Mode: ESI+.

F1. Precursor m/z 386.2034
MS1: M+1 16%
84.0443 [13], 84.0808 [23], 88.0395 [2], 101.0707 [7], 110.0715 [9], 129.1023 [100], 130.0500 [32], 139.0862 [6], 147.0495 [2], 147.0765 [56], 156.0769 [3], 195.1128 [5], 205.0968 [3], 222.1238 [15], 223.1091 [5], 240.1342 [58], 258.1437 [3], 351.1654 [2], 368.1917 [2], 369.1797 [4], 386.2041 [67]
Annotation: Likely formula C16H27N5O6 ([M+H]+, ion C16H28N5O6+). Class: Polypeptides. (p = 0.81). tR 63 s. CE 32.
Annotated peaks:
- 386.2041 = precursor
- 240.1342 = C11H18N3O3+
- 222.1238 = C11H16N3O2+
- 195.1128 = C10H15N2O2+
- 147.0765 = C5H11N2O3+
- 139.0862 = C7H11N2O+
- 130.0500 = C5H8NO3+
- 129.1023 = C6H13N2O+
- 110.0715 = C5H8N3+
- 101.0707 = C4H9N2O+
- 84.0808 = C5H10N+
- 84.0443 = C4H6NO+
Candidates, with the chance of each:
- NCCCCC(NC(=O)C1CCC(=O)N1)C(=O)NC(CCC(N)=O)C(=O)O as [M+H]+ (in silico): 0.19
- Glu-Lys-Gln, NCCCCC(NC(=O)C(N)CCC(=O)O)C(=O)NC(CCC(N)=O)C(=O)O as [M+H-H2O]+: 0.04
- other: 0.77

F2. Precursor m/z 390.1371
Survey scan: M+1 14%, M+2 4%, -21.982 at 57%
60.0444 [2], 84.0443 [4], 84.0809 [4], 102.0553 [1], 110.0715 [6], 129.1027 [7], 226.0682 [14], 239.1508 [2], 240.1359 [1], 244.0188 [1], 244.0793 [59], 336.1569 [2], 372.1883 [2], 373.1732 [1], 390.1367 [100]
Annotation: Likely formula C14H25NO10 ([M+Na]+, ion C14H25NNaO10+). Class: Organooxygen compounds. (p = 0.99). tR 64 s. CE 32.
Annotated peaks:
- 390.1367 = precursor
- 244.0793 = C8H15NNaO6+
- 226.0682 = C8H13NNaO5+
- 84.0809 = C5H10N+
- 84.0443 = C4H6NO+
Candidates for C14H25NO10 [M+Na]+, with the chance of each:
- CC(=O)NC1C(O)OC(CO)C(O)C1OC1OC(C)C(O)C(O)C1O: 0.24
- CC(=O)NC1C(OC2OC(C)C(O)C(O)C2O)OC(CO)C(O)C1O: 0.11
- alpha-Fucp-(1->4)-GlcpNAc, CC(=O)NC1C(O)OC(CO)C(OC2OC(C)C(O)C(O)C2O)C1O: 0.03
- other: 0.62

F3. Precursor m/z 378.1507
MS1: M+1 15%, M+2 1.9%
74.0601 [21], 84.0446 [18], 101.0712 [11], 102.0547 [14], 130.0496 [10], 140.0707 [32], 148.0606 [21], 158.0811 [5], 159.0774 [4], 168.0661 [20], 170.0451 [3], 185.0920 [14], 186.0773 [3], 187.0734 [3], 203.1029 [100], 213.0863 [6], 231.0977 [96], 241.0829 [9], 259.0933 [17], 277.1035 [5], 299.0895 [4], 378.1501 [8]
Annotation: Composition C14H24N3O9+; not identified further. (p = 1.00). tR 64 s. CE 32.
Annotated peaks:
- 378.1501 = precursor
- 277.1035 = C10H17N2O7+
- 259.0933 = C10H15N2O6+
- 241.0829 = C10H13N2O5+
- 231.0977 = C9H15N2O5+
- 213.0863 = C9H13N2O4+
- 203.1029 = C8H15N2O4+
- 185.0920 = C8H13N2O3+
- 168.0661 = C8H10NO3+
- 159.0774 = C6H11N2O3+
- 158.0811 = C7H12NO3+
- 148.0606 = C5H10NO4+
- 140.0707 = C7H10NO2+
- 130.0496 = C5H8NO3+
- 102.0547 = C4H8NO2+
- 101.0712 = C4H9N2O+
- 84.0446 = C4H6NO+
- 74.0601 = C3H8NO+

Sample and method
Mass spectrometer: Thermo Q Exactive HF-X Orbitrap
Run type: pooled QC
Run details: chromatography: Reversed phase; Acquity UPLC HSS T3 C18 (100 x 2.1mm, 1.8um); material: Seminal plasma
Title: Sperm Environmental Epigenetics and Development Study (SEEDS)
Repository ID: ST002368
